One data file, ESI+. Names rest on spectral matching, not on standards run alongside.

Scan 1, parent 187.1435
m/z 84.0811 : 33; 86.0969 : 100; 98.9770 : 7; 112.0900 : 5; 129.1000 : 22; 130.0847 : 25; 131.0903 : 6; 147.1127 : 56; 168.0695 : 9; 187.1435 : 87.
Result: Assigned ions: 147.1127 C6H15N2O2+, 130.0847 C6H12NO2+, 129.1000 C6H13N2O+, 86.0969 C5H12N+, 84.0811 C5H10N+. The ion is C9H19N2O2+. Estimated probability 0.97. Observed at 107 s.

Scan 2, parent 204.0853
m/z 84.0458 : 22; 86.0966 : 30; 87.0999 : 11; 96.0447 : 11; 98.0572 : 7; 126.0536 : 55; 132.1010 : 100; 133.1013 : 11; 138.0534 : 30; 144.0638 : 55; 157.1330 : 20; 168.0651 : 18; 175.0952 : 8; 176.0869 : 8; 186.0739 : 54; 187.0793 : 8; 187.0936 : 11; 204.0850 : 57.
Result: Fragment formulas: 186.0739 C8H12NO4+, 144.0638 C6H10NO3+, 138.0534 C7H8NO2+, 132.1010 C6H14NO2+, 126.0536 C6H8NO2+, 86.0966 C5H12N+. The ion is C8H14NO5+. Possibly formed in the source. Estimated probability 1.00. Observed at 88 s.

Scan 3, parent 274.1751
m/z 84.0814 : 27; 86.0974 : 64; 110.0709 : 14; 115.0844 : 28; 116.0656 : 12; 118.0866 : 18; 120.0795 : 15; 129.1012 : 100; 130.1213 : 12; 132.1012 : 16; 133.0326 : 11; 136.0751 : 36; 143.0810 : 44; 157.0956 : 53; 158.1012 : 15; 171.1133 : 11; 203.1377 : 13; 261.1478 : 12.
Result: Fragments: 157.0956 C7H13N2O2+, 143.0810 C6H11N2O2+, 136.0751 C8H10NO+, 129.1012 C6H13N2O+, 115.0844 C5H11N2O+, 86.0974 C5H12N+. Likely formula C12H23N3O4 ([M+H]+, ion C12H24N3O4+). Estimated probability 0.96. Observed at 113 s.

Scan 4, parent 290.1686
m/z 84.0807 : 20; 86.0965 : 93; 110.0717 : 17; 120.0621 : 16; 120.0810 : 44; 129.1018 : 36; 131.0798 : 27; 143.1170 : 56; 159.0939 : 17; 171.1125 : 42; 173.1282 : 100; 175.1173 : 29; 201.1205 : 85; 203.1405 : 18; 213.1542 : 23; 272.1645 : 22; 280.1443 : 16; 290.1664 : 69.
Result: Fragment formulas: 201.1205 C9H17N2O3+, 173.1282 C8H17N2O2+, 171.1125 C8H15N2O2+, 143.1170 C7H15N2O+, 120.0810 C8H10N+, 86.0965 C5H12N+. Likely formula C12H23N3O5 ([M+H]+, ion C12H24N3O5+). Estimated probability 0.95. Observed at 101 s.

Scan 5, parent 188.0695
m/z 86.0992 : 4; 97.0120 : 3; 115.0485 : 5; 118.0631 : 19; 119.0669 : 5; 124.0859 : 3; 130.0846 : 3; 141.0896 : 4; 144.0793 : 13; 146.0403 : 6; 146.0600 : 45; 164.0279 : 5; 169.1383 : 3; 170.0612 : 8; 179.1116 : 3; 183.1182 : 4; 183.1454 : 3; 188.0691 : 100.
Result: Fragment formulas: 146.0600 C9H8NO+, 144.0793 C10H10N+, 118.0631 C8H8N+. The ion is C11H10NO2+. Estimated probability 0.99. Observed at 114 s.

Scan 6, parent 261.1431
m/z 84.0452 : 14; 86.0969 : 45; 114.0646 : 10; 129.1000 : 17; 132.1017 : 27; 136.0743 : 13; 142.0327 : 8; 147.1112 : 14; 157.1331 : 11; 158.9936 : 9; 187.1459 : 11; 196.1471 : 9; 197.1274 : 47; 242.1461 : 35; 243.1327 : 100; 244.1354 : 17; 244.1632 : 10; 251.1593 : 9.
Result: Fragments: 243.1327 C11H19N2O4+, 197.1274 C10H17N2O2+. Likely formula C11H20N2O5 ([M+H]+, ion C11H21N2O5+). Class: Carboxylic acids and derivatives. Estimated probability 0.92. Observed at 89 s.
Ranked candidates for C11H20N2O5 [M+H]+: 0.16 Glu-Leu, CC(C)CC(NC(=O)C(N)CCC(=O)O)C(=O)O; 0.14 glutamylisoleucine, CCC(C)C(NC(=O)C(N)CCC(=O)O)C(=O)O; 0.05 gamma-Glutamylleucine, CC(C)CC(NC(=O)CCC(N)C(=O)O)C(=O)O; 0.65 not listed

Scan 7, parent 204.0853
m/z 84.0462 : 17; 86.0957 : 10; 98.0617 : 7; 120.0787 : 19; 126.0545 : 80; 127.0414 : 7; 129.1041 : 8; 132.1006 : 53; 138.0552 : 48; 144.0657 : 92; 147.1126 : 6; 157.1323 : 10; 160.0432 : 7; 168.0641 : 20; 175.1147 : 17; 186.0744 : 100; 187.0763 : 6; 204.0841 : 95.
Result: Peaks explained: 186.0744 C8H12NO4+, 144.0657 C6H10NO3+. The ion is C8H14NO5+. Possibly formed in the source. Estimated probability 1.00. Observed at 93 s.

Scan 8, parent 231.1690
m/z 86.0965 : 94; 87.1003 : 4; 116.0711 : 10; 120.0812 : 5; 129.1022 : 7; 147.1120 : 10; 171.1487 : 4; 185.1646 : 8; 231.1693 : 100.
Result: Main product ions: 116.0711 C5H10NO2+, 86.0965 C5H12N+. Likely formula C11H22N2O3 ([M+H]+, ion C11H23N2O3+). Class: Carboxylic acids and derivatives. Estimated probability 0.96. Observed at 116 s.
Ranked candidates for C11H22N2O3 [M+H]+: 0.30 CCCCNCC(=O)NC(C(=O)O)C(C)C; 0.12 Leucylvaline, CC(C)CC(N)C(=O)NC(C(=O)O)C(C)C; 0.07 H-Ile-Val-OH, CCC(C)C(N)C(=O)NC(C(=O)O)C(C)C; 0.04 Valylleucine, CC(C)CC(NC(=O)C(N)C(C)C)C(=O)O; 0.47 not listed

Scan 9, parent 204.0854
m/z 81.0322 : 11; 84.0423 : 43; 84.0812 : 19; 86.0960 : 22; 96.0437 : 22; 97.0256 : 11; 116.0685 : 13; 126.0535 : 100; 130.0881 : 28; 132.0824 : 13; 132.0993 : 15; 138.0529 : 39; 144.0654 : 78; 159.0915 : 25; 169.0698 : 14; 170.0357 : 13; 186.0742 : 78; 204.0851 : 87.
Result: Assigned ions: 186.0742 C8H12NO4+, 144.0654 C6H10NO3+, 138.0529 C7H8NO2+, 126.0535 C6H8NO2+, 96.0437 C5H6NO+, 86.0960 C5H12N+. The ion is C8H14NO5+. Possibly formed in the source. Estimated probability 1.00. Observed at 96 s.

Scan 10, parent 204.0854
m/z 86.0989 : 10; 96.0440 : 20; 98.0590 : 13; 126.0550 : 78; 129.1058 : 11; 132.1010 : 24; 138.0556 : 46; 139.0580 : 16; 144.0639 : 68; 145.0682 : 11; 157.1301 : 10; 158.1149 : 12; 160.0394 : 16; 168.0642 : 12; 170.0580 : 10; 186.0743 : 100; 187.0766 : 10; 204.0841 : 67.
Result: Fragments: 186.0743 C8H12NO4+, 144.0639 C6H10NO3+, 138.0556 C7H8NO2+, 126.0550 C6H8NO2+. The ion is C8H14NO5+. Possibly formed in the source. Estimated probability 1.00. Observed at 95 s.

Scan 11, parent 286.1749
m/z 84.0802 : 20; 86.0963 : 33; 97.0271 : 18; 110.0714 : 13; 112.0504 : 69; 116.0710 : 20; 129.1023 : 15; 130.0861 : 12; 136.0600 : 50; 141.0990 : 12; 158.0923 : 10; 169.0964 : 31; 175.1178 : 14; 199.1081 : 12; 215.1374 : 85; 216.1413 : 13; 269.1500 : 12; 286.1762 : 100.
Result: Fragments: 215.1374 C10H19N2O3+, 112.0504 C4H6N3O+. Ion formula probably C13H24N3O4+. Estimated probability 0.78. Observed at 101 s.

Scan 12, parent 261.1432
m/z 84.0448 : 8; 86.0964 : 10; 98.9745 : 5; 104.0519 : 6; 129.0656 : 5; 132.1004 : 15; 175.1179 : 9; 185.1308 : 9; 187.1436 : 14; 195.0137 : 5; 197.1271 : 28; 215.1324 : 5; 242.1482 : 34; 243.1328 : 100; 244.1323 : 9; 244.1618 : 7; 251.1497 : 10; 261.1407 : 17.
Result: Likely formula C11H20N2O5 ([M+H]+, ion C11H21N2O5+). Class: Carboxylic acids and derivatives. Estimated probability 0.95. Observed at 90 s.
Ranked candidates for C11H20N2O5 [M+H]+: 0.17 Glu-Leu, CC(C)CC(NC(=O)C(N)CCC(=O)O)C(=O)O; 0.14 glutamylisoleucine, CCC(C)C(NC(=O)C(N)CCC(=O)O)C(=O)O; 0.05 gamma-Glutamylleucine, CC(C)CC(NC(=O)CCC(N)C(=O)O)C(=O)O; 0.64 not listed

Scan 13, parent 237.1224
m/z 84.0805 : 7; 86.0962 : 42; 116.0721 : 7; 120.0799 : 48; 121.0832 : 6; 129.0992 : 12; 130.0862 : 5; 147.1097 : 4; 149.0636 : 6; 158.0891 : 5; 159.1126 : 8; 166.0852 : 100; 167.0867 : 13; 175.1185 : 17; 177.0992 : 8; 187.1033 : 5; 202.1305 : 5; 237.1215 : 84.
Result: Fragments: 166.0852 C9H12NO2+, 130.0862 C6H12NO2+, 120.0799 C8H10N+, 86.0962 C5H12N+, 84.0805 C5H10N+. Likely formula C12H16N2O3 ([M+H]+, ion C12H17N2O3+). Class: Carboxylic acids and derivatives. Estimated probability 0.95. Observed at 112 s.
Ranked candidates for C12H16N2O3 [M+H]+: 0.26 Ala-phe, CC(N)C(=O)NC(Cc1ccccc1)C(=O)O; 0.05 beta-Ala-Phe, NCCC(=O)NC(Cc1ccccc1)C(=O)O; 0.03 2-[[2-(methylamino)acetyl]amino]-3-phenylpropanoic acid, CNCC(=O)NC(Cc1ccccc1)C(=O)O (in silico); 0.66 not listed

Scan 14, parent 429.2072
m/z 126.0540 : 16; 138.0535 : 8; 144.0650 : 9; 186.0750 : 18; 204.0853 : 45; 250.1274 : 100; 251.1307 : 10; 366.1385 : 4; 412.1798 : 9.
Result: Likely formula C16H29NO11 ([M+NH4]+, ion C16H33N2O11+). Class: Organooxygen compounds. Estimated probability 0.97. Observed at 95 s.
Ranked candidates for C16H29NO11 [M+NH4]+: 0.19 CCOC1OC(CO)C(O)C(OC2OC(CO)C(O)C(O)C2O)C1NC(C)=O (in silico); 0.81 not listed

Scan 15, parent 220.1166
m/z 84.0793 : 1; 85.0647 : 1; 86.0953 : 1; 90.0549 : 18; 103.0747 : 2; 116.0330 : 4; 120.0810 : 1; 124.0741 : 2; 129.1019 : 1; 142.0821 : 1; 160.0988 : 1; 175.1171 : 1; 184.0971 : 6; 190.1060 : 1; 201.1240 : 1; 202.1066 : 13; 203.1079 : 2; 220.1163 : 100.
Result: The precursor loses H2O (water) to 202.1066, H4O2 (two waters) to 184.0971. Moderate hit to pantothenic acid, C(=O)(NCCC(=O)O)C(O)C(C)(C)CO; C9H17NO5 as [M+H]+. The formula is firmer than the structure. Belongs to Organooxygen compounds. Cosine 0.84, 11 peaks. Observed at 105 s.

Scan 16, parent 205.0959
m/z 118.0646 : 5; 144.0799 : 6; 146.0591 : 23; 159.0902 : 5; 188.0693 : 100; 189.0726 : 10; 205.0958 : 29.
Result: The precursor loses H3N (ammonia) to 188.0693. [M+H]+ of Tryptophan (C11H12N2O2); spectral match. NC(Cc1c[nH]c2ccccc12)C(=O)O Alternative with the same formula: O=C(O)CNCc1c[nH]c2ccccc12. Class: Organoheterocyclic compounds > Indoles and derivatives. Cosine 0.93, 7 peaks. Observed at 113 s.

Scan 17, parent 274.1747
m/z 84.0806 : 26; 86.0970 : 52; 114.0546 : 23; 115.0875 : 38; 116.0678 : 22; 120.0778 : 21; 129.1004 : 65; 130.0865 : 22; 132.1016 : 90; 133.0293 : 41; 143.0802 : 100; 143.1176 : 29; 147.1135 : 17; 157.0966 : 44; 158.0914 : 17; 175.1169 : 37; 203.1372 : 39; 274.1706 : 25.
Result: Fragment formulas: 143.0802 C6H11N2O2+, 132.1016 C6H14NO2+, 129.1004 C6H13N2O+, 86.0970 C5H12N+. Likely formula C12H23N3O4 ([M+H]+, ion C12H24N3O4+). Estimated probability 0.96. Observed at 114 s.

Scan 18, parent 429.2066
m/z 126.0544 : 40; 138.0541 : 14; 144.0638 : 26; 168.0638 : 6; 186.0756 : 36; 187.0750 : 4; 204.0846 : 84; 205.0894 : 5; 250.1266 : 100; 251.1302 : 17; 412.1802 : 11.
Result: Peaks explained: 250.1266 C10H20NO6+, 204.0846 C8H14NO5+, 186.0756 C8H12NO4+, 126.0544 C6H8NO2+. Likely formula C16H29NO11 ([M+NH4]+, ion C16H33N2O11+). Class: Organooxygen compounds. Estimated probability 0.96. Observed at 93 s.
Ranked candidates for C16H29NO11 [M+NH4]+: 0.19 CCOC1OC(CO)C(O)C(OC2OC(CO)C(O)C(O)C2O)C1NC(C)=O (in silico); 0.81 not listed

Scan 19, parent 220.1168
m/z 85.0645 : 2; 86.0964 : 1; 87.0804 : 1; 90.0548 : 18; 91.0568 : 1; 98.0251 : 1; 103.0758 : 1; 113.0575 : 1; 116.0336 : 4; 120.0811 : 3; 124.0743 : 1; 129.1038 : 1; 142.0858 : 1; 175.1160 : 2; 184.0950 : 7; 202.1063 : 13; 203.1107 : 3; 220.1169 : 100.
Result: Losses: H2O (water) to 202.1063. Tentative: pantothenic acid (C9H17NO5, [M+H]+), CC(C)(CO)C(O)C(=O)NCCC(=O)O, or a close isomer. Compound class: Organic oxygen compounds / Organooxygen compounds. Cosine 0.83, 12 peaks. Observed at 103 s.

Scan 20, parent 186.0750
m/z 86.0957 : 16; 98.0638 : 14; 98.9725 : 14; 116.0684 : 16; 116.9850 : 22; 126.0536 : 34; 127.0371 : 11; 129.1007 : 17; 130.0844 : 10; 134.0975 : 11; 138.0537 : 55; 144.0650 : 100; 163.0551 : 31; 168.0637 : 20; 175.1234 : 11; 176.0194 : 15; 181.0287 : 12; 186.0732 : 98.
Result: Fragments: 144.0650 C6H10NO3+, 138.0537 C7H8NO2+, 126.0536 C6H8NO2+. The ion is C8H12NO4+. Estimated probability 0.99. Observed at 94 s.

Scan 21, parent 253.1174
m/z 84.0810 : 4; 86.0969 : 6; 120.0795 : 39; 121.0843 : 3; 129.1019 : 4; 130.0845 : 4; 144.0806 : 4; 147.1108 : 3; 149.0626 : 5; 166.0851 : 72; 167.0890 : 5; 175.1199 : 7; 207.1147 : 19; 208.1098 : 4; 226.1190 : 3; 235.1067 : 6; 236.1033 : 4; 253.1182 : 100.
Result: C12H16N2O4, [M+H]+: Ser-phe or an isomer (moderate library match). NC(CO)C(=O)NC(Cc1ccccc1)C(=O)O. Class: Organic acids and derivatives / Carboxylic acids and derivatives. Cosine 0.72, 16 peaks. Observed at 106 s.

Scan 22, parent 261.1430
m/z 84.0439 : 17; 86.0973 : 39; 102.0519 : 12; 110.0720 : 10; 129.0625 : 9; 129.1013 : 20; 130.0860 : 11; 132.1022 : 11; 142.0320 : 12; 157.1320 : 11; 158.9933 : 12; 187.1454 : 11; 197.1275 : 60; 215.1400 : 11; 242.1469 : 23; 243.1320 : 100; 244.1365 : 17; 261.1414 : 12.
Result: Main product ions: 243.1320 C11H19N2O4+, 197.1275 C10H17N2O2+, 86.0973 C5H12N+. Likely formula C11H20N2O5 ([M+H]+, ion C11H21N2O5+). Class: Carboxylic acids and derivatives. Estimated probability 0.92. Observed at 88 s.
Ranked candidates for C11H20N2O5 [M+H]+: 0.17 Glu-Leu, CC(C)CC(NC(=O)C(N)CCC(=O)O)C(=O)O; 0.14 glutamylisoleucine, CCC(C)C(NC(=O)C(N)CCC(=O)O)C(=O)O; 0.05 gamma-Glutamylleucine, CC(C)CC(NC(=O)CCC(N)C(=O)O)C(=O)O; 0.64 not listed

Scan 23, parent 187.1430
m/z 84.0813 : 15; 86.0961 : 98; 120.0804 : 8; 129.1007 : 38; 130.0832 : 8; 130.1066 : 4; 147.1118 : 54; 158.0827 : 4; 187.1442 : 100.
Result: Fragment formulas: 147.1118 C6H15N2O2+, 129.1007 C6H13N2O+, 86.0961 C5H12N+, 84.0813 C5H10N+. The ion is C9H19N2O2+. Estimated probability 0.97. Observed at 102 s.

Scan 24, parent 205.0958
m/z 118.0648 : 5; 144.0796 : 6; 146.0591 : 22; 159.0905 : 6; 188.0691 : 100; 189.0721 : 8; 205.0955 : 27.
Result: The precursor loses H3N (ammonia) to 188.0691, CH2O2 (formic acid (or H2O + CO)) to 159.0905. Marker ions: 159.0905 tryptophan immonium. Tryptophan, C11H12N2O2, [M+H]+, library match (level 2). SMILES NC(Cc1c[nH]c2ccccc12)C(=O)O Ambiguous: O=C(O)CNCc1c[nH]c2ccccc12 fits too. Class: Organoheterocyclic compounds > Indoles and derivatives. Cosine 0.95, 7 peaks. Observed at 111 s.

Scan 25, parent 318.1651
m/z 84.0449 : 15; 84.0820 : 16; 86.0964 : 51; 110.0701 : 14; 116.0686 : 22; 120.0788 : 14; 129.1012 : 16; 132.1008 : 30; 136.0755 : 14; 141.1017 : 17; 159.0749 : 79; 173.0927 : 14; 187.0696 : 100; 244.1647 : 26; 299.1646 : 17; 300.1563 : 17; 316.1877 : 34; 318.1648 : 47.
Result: Fragment formulas: 187.0696 C7H11N2O4+, 159.0749 C6H11N2O3+. Likely formula C13H23N3O6 ([M+H]+, ion C13H24N3O6+). Estimated probability 0.95. Observed at 112 s.

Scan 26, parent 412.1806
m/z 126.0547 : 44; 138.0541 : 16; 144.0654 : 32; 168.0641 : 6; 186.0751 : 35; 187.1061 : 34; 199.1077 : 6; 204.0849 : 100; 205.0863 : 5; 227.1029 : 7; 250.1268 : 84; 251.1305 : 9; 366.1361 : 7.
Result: Fragments: 250.1268 C10H20NO6+, 204.0849 C8H14NO5+, 186.0751 C8H12NO4+, 144.0654 C6H10NO3+, 138.0541 C7H8NO2+, 126.0547 C6H8NO2+. Likely formula C16H29NO11 ([M+H]+, ion C16H30NO11+). Class: Organooxygen compounds. Estimated probability 0.98. Observed at 92 s.
Ranked candidates for C16H29NO11 [M+H]+: 0.16 CCOC1OC(CO)C(O)C(OC2OC(CO)C(O)C(O)C2O)C1NC(C)=O (in silico); 0.03 CCOC1OC(CO)C(O)C(OC2OC(CO)C(O)C(O)C2NC(C)=O)C1O; 0.81 not listed

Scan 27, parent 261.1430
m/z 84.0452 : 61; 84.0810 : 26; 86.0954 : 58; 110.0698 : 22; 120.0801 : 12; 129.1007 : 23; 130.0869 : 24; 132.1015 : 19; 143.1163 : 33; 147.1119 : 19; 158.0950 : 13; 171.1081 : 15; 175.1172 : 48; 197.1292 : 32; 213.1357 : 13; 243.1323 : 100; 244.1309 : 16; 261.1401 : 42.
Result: Fragment formulas: 243.1323 C11H19N2O4+, 86.0954 C5H12N+, 84.0452 C4H6NO+. Likely formula C11H20N2O5 ([M+H]+, ion C11H21N2O5+). Class: Carboxylic acids and derivatives. Estimated probability 0.82. Observed at 100 s.
Ranked candidates for C11H20N2O5 [M+H]+: 0.04 Glu-Leu, CC(C)CC(NC(=O)C(N)CCC(=O)O)C(=O)O; 0.04 gamma-Glutamylleucine, CC(C)CC(NC(=O)CCC(N)C(=O)O)C(=O)O; 0.03 gamma-Glu-Ile, CCC(C)C(NC(=O)CCC(N)C(=O)O)C(=O)O; 0.89 not listed

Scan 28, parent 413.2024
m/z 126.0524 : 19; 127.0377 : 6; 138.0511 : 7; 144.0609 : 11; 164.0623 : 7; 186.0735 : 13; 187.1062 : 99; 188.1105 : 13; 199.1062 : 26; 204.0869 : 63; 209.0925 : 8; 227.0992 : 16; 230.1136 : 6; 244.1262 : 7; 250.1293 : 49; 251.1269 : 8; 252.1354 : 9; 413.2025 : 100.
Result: Fragments: 250.1293 C10H20NO6+, 244.1262 C10H18N3O4+, 209.0925 C10H13N2O3+, 204.0869 C8H14NO5+, 199.1062 C9H15N2O3+, 187.1062 C8H15N2O3+. Likely formula C18H28N4O7 ([M+H]+, ion C18H29N4O7+). Estimated probability 0.94. Observed at 91 s.
Ranked candidates for C18H28N4O7 [M+H]+: 0.16 CC(NC(=O)C1CCCN1C(=O)C(CCC(=O)O)NC(=O)C1CCCN1)C(=O)O (in silico); 0.84 not listed

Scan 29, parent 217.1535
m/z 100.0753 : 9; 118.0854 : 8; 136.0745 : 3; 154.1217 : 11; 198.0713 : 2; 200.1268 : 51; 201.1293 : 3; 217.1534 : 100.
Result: Peaks explained: 200.1268 C10H18NO3+, 154.1217 C9H16NO+, 136.0745 C8H10NO+, 118.0854 C5H12NO2+, 100.0753 C5H10NO+. Likely formula C10H20N2O3 ([M+H]+, ion C10H21N2O3+). Class: Carboxylic acids and derivatives. Estimated probability 0.98. Observed at 99 s.
Ranked candidates for C10H20N2O3 [M+H]+: 0.34 2-(5-aminopentanoylamino)-3-methylbutanoic acid, CC(C)C(NC(=O)CCCCN)C(=O)O; 0.66 not listed

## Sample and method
Source: Mus musculus
Instrument: maXis
Preparation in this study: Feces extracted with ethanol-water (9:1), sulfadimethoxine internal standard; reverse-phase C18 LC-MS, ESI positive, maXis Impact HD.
Treatment: high-fat diet
Strain: C57Bl/6
Health: NASH, obesity, HCC
Genotype: wild type
Antibiotics: none
Extract: ethanol-water (9:1)
Method: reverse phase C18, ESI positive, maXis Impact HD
Time: 11 months
Material: feces
Data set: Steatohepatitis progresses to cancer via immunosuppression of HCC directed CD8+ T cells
